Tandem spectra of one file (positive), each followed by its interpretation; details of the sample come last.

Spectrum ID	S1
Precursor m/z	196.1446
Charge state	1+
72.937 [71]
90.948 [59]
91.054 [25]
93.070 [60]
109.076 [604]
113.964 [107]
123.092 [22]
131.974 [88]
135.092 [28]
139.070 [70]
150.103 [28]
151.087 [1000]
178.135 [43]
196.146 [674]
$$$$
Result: Composition C10H18N3O+; not identified further. RT = 305 s.
Peaks:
  93.070 C7H9+
  109.076 C6H9N2+ loss of C4H9NO
  151.087 C8H11N2O+ loss of C2H7N
  178.135 C10H16N3+ loss of H2O
  196.146 precursor

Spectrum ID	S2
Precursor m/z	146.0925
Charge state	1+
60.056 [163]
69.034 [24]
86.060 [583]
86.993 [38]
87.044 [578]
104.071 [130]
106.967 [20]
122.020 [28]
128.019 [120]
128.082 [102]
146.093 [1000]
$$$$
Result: C5H12N3O2+; most likely C5H11N3O2 as [M+H]+. No structure assigned. RT = 132 s.
Chance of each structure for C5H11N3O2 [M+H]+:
  4-guanidinobutanoic acid, NC(N)=NCCCC(=O)O 0.27
  4-(hydrazinylmethylideneamino)butanoic acid, NN=CNCCCC(=O)O 0.21
  none of these 0.52
Peaks:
  69.034 C4H5O+ loss of CH7N3O
  86.060 C4H8NO+ loss of CH4N2O
  87.044 C4H7O2+ loss of CH5N3
  104.071 C4H10NO2+ loss of CH2N2
  128.082 C5H10N3O+ loss of H2O
  146.093 precursor

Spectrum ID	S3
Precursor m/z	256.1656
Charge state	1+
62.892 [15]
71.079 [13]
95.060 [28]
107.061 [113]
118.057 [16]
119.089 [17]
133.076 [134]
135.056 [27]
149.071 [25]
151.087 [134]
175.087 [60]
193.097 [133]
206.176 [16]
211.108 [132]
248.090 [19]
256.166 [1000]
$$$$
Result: Composition C12H22N3O3+; not identified further. RT = 248 s.
Peaks:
  95.060 C5H7N2+
  107.061 C6H7N2+
  133.076 C8H9N2+
  135.056 C7H7N2O+
  151.087 C8H11N2O+
  175.087 C10H11N2O+ loss of C2H11NO2
  193.097 C10H13N2O2+ loss of C2H9NO
  211.108 C10H15N2O3+ loss of C2H7N
  256.166 precursor

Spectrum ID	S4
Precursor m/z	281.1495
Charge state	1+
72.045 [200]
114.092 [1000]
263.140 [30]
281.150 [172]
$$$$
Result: C14H21N2O4+; most likely C14H20N2O4 as [M+H]+. No structure assigned. RT = 311 s.
Peaks:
  72.045 C3H6NO+
  114.092 C6H12NO+
  281.150 precursor

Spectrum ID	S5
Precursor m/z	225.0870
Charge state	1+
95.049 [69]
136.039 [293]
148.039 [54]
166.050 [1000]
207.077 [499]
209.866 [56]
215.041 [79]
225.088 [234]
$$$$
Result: C10H13N2O4+; most likely C10H12N2O4 as [M+H]+. No structure assigned. RT = 278 s.
Chance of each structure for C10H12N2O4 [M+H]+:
  NC(=O)CCNc1cc(C(=O)O)ccc1O (in silico) 0.13
  none of these 0.87
Peaks:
  95.049 C6H7O+
  136.039 C7H6NO2+ loss of C3H7NO2
  148.039 C8H6NO2+ loss of C2H7NO2
  166.050 C8H8NO3+ loss of C2H5NO
  207.077 C10H11N2O3+ loss of H2O
  225.088 precursor

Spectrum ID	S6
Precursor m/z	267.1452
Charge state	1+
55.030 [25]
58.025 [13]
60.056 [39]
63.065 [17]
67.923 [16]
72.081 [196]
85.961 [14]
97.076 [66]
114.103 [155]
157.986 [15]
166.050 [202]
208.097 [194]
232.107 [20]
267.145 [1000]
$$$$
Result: C12H19N4O3+; most likely C12H18N4O3 as [M+H]+. No structure assigned. RT = 276 s.
Peaks:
  55.030 C2H3N2+
  72.081 C4H10N+
  97.076 C5H9N2+
  114.103 C5H12N3+
  166.050 C8H8NO3+
  208.097 C11H14NO3+ loss of CH5N3
  267.145 precursor

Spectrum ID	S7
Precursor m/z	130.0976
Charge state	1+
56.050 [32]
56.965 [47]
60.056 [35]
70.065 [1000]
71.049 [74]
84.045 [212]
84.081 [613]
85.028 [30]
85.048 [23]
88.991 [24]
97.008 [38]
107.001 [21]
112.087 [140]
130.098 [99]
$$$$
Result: Composition C5H12N3O+; not identified further. RT = 94 s.
Chance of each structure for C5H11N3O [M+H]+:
  4-guanidinobutanal, N=C(N)NCCCC=O 0.24
  2-hydroxypyrrolidine-1-carboximidamide, N=C(N)N1CCCC1O 0.04
  none of these 0.72
Peaks:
  70.065 C4H8N+ loss of CH4N2O
  71.049 C4H7O+ loss of CH5N3
  84.045 C4H6NO+ loss of CH6N2
  112.087 C5H10N3+ loss of H2O
  130.098 precursor

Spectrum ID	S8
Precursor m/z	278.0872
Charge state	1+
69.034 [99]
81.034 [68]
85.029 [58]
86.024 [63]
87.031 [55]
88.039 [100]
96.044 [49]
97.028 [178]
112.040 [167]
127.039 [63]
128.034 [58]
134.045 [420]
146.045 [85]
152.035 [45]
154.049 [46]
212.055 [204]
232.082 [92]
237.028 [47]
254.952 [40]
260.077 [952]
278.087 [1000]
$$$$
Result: Composition C10H16NO8+; not identified further. Class: Carboxylic acids and derivatives. RT = 83 s.
Chance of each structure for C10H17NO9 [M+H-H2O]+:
  O=CC(NC(CC(=O)O)C(=O)O)C(O)C(O)C(O)CO 0.06
  O=C(O)CC(NCC(=O)C(O)C(O)C(O)CO)C(=O)O 0.05
  none of these 0.89
Peaks:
  69.034 C4H5O+
  81.034 C5H5O+
  85.029 C4H5O2+
  86.024 C3H4NO2+
  88.039 C3H6NO2+
  96.044 C5H6NO+
  97.028 C5H5O2+
  112.040 C5H6NO2+
  127.039 C6H7O3+
  128.034 C5H6NO3+
  134.045 C4H8NO4+
  146.045 C5H8NO4+
  152.035 C7H6NO3+
  154.049 C7H8NO3+
  212.055 C9H10NO5+ loss of CH6O3
  232.082 C9H14NO6+ loss of CH2O2
  260.077 C10H14NO7+ loss of H2O
  278.087 precursor

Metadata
Organism or sample type: Camellia sinensis
Mass spectrometer: Thermo Q-Exactive Focus
Sample metadata: time: 2 years storage; treatment: Tian-jian tea; factory: China Tea (Hunan) Anhua 1st Factory Co. Ltd; material: dark tea leaves
Study: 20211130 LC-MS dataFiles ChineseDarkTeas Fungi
Keywords: Chinese dark teas, fungi
Repository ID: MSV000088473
